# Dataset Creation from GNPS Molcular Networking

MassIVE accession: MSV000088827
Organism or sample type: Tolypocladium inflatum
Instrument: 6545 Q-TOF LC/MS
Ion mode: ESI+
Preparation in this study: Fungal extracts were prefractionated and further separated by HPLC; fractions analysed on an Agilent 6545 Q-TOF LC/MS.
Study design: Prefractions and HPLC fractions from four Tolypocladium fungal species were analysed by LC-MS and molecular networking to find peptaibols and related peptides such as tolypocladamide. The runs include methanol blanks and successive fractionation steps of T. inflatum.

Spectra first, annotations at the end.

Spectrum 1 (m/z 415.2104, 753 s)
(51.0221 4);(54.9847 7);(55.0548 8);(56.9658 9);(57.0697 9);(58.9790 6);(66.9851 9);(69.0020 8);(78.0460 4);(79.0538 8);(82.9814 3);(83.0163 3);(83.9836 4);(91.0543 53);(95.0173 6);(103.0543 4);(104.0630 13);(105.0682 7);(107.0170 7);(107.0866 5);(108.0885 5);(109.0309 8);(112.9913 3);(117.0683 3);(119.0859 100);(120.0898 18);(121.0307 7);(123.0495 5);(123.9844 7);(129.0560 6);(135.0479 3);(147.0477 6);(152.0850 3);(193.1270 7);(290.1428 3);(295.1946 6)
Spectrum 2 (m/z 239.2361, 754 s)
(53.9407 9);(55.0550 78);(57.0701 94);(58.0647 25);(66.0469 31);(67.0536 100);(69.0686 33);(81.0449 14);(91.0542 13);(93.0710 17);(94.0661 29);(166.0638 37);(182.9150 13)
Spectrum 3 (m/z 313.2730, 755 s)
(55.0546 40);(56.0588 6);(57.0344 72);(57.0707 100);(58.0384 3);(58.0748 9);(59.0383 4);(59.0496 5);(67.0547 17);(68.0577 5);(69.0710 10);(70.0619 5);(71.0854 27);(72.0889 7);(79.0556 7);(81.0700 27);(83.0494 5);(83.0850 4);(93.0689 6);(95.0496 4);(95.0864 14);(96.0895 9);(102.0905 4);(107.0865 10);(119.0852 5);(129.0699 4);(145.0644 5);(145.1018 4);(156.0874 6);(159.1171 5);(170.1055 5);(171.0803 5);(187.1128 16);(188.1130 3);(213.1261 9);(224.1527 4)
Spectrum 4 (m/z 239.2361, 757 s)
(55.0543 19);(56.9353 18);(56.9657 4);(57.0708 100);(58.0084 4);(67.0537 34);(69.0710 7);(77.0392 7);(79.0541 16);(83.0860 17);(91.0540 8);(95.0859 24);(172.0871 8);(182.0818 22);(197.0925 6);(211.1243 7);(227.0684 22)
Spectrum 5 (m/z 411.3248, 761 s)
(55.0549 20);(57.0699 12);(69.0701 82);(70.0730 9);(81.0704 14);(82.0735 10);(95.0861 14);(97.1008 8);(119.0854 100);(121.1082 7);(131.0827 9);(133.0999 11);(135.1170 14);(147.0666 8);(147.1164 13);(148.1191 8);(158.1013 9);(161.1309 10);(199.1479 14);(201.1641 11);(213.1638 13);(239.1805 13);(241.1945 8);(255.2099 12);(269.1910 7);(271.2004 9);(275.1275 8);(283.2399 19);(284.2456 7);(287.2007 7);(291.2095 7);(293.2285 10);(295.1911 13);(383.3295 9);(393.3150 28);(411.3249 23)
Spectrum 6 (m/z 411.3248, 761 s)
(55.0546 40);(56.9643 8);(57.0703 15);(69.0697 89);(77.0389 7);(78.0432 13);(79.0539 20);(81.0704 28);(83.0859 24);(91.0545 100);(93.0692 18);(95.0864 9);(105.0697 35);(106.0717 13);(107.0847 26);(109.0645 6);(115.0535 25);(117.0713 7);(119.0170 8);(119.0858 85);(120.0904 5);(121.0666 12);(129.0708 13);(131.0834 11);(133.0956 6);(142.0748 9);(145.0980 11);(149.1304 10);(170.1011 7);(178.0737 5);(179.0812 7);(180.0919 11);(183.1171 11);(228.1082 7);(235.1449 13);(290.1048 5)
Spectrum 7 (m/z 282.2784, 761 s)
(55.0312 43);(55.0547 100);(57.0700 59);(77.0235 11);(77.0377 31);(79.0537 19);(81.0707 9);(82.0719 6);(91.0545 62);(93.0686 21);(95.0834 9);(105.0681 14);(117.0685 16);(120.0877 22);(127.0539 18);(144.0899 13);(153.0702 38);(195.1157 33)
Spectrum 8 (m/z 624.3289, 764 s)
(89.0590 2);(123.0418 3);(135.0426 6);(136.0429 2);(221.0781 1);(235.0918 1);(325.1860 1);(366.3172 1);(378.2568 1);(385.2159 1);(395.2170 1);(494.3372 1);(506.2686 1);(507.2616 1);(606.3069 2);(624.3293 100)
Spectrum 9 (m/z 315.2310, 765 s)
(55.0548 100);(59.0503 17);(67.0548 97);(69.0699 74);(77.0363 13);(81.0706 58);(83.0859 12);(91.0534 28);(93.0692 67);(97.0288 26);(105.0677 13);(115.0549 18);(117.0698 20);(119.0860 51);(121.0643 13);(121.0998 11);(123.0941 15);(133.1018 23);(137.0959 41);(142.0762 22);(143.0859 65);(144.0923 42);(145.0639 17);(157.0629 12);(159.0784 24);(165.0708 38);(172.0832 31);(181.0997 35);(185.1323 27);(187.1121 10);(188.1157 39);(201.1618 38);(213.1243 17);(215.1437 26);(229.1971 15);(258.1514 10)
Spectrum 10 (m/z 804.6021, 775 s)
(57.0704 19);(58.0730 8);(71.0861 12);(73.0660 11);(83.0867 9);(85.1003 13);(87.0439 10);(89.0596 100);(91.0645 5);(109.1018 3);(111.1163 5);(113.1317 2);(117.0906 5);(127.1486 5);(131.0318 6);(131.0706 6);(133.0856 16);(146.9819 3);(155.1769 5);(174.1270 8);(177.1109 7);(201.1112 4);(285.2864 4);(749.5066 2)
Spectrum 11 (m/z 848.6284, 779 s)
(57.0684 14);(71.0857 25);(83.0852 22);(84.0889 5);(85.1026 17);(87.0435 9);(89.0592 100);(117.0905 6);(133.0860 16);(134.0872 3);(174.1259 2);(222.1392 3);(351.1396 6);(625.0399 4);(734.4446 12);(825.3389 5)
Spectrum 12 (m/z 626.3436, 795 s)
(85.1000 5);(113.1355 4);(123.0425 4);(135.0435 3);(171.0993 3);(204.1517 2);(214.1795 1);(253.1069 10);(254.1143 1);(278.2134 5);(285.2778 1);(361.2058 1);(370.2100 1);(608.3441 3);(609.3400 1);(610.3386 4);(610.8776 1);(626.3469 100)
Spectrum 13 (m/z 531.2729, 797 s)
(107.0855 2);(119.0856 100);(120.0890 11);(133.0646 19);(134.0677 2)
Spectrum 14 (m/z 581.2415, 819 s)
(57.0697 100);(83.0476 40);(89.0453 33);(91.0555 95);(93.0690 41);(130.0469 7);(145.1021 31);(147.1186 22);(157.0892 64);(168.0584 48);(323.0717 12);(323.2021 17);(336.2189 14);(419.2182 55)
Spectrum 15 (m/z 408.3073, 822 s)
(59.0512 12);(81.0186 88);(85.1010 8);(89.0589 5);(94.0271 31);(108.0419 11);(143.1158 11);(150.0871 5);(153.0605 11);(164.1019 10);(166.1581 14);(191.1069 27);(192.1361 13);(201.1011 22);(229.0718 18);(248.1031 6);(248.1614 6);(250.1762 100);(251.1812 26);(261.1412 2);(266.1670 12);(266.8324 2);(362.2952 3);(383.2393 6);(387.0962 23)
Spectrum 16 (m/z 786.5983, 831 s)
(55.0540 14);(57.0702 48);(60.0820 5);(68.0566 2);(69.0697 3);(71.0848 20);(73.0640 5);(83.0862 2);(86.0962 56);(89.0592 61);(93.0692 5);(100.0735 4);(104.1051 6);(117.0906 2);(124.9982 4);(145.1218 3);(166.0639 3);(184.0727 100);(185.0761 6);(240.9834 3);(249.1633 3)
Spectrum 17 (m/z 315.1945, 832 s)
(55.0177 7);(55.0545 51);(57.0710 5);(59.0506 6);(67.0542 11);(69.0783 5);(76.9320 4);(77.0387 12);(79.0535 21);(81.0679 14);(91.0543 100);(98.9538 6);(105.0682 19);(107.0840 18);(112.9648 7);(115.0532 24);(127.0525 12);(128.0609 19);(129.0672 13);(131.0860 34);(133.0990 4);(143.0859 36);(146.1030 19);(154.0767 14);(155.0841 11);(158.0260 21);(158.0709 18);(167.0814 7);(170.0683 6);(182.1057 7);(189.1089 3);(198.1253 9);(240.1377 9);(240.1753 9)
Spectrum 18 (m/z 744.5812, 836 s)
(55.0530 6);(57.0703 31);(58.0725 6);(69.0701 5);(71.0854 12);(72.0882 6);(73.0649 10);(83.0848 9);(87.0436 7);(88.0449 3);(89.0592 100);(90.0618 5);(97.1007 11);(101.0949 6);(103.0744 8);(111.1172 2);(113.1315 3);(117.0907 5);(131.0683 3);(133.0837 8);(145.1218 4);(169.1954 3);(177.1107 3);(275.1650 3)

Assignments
1 (415.2104): Composition C24H31O6+; not identified further.
Assigned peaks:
55.0548 C4H7+
57.0697 C4H9+
79.0538 C6H7+
91.0543 C7H7+
104.0630 C8H8+•
107.0866 C8H11+
119.0859 C9H11+
2 (239.2361): Composition C16H31O+; not identified further.
Assigned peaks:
55.0550 C4H7+
57.0701 C4H9+
67.0536 C5H7+
93.0710 C7H9+
3 (313.2730): Composition C19H37O3+; not identified further.
Assigned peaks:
55.0546 C4H7+
57.0344 C3H5O+
57.0707 C4H9+
59.0496 C3H7O+
67.0547 C5H7+
71.0854 C5H11+
81.0700 C6H9+
83.0494 C5H7O+
95.0864 C7H11+
107.0865 C8H11+
119.0852 C9H11+
145.1018 C11H13+
159.1171 C12H15+
Structure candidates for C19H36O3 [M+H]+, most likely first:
Glycidyl Palmitate, CCCCCCCCCCCCCCCC(=O)OCC1CO1 0.09
other 0.91
4 (239.2361): Composition C16H31O+; not identified further.
Assigned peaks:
55.0543 C4H7+
57.0708 C4H9+
67.0537 C5H7+
79.0541 C6H7+
83.0860 C6H11+
95.0859 C7H11+
5 (411.3248): Composition C28H43O2+; not identified further.
Assigned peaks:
55.0549 C4H7+
57.0699 C4H9+
69.0701 C5H9+
81.0704 C6H9+
95.0861 C7H11+
97.1008 C7H13+
119.0854 C9H11+
135.1170 C10H15+
147.1164 C11H15+
199.1479 C15H19+
201.1641 C15H21+
213.1638 C16H21+
239.1805 C18H23+
241.1945 C18H25+
269.1910 C19H25O+
287.2007 C19H27O2+
393.3150 C28H41O+ (loss of H2O)
411.3249 precursor
6 (411.3248): Composition C28H43O2+; not identified further.
Assigned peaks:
55.0546 C4H7+
57.0703 C4H9+
69.0697 C5H9+
77.0389 C6H5+
79.0539 C6H7+
81.0704 C6H9+
83.0859 C6H11+
91.0545 C7H7+
93.0692 C7H9+
95.0864 C7H11+
105.0697 C8H9+
109.0645 C7H9O+
115.0535 C9H7+
119.0858 C9H11+
129.0708 C10H9+
183.1171 C14H15+
7 (282.2784): Composition C18H36NO+; not identified further.
Assigned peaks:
55.0547 C4H7+
57.0700 C4H9+
77.0377 C6H5+
79.0537 C6H7+
81.0707 C6H9+
91.0545 C7H7+
8 (624.3289): Unknown.
9 (315.2310): Composition C21H31O2+; not identified further.
Assigned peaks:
55.0548 C4H7+
67.0548 C5H7+
69.0699 C5H9+
81.0706 C6H9+
83.0859 C6H11+
91.0534 C7H7+
93.0692 C7H9+
97.0288 C5H5O2+
115.0549 C9H7+
117.0698 C9H9+
119.0860 C9H11+
121.0643 C8H9O+
133.1018 C10H13+
137.0959 C9H13O+
143.0859 C11H11+
165.0708 C13H9+
185.1323 C14H17+
187.1121 C13H15O+
215.1437 C15H19O+
10 (804.6021): Likely formula C40H82O14 ([M+NH4]+, ion C40H86NO14+).
Assigned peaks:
57.0704 C4H9+
71.0861 C5H11+
87.0439 C4H7O2+
89.0596 C4H9O2+
111.1163 C8H15+
117.0906 C6H13O2+
127.1486 C9H19+
131.0706 C6H11O3+
133.0856 C6H13O3+
174.1270 C12H16N+
Structure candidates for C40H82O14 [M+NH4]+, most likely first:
CCCCCCCCCCCCCCOCCOCCOCCOCCOCCOCCOCCOCCOCCOCCOCCOCCOCCO 0.30
other 0.70
11 (848.6284): Likely formula C42H86O15 ([M+NH4]+, ion C42H90NO15+).
Assigned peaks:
71.0857 C5H11+
83.0852 C6H11+
87.0435 C4H7O2+
89.0592 C4H9O2+
117.0905 C6H13O2+
133.0860 C6H13O3+
Structure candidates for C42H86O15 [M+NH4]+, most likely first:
CCCCCCCCCCCCCCOCCOCCOCCOCCOCCOCCOCCOCCOCCOCCOCCOCCOCCOCCO 0.30
other 0.70
12 (626.3436): Not annotated.
13 (531.2729): Unassigned.
14 (581.2415): Not annotated.
15 (408.3073): Unknown.
16 (786.5983): PC 36:2, C44H84NO8P, [M+H]+; phosphatidylcholine by its class-specific fragments. Sum composition; the individual chains are not resolved.
Assigned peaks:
55.0540 C4H7+
57.0702 C4H9+
71.0848 C5H11+
73.0640 C4H9O+
86.0962 C5H12N+
93.0692 C7H9+
184.0727 C5H15NO4P+
17 (315.1945): Composition C20H27O3+; not identified further.
Assigned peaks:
55.0177 C3H3O+
55.0545 C4H7+
67.0542 C5H7+
77.0387 C6H5+
79.0535 C6H7+
91.0543 C7H7+
131.0860 C10H11+
143.0859 C11H11+
18 (744.5812): Likely formula C38H78O12 ([M+NH4]+, ion C38H82NO12+).
Assigned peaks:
57.0703 C4H9+
69.0701 C5H9+
71.0854 C5H11+
73.0649 C4H9O+
83.0848 C6H11+
87.0436 C4H7O2+
89.0592 C4H9O2+
97.1007 C7H13+
117.0907 C6H13O2+
Structure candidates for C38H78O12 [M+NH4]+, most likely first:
CCCCCCCCCCCCCCCCOCCOCCOCCOCCOCCOCCOCCOCCOCCOCCOCCO 0.44
other 0.56
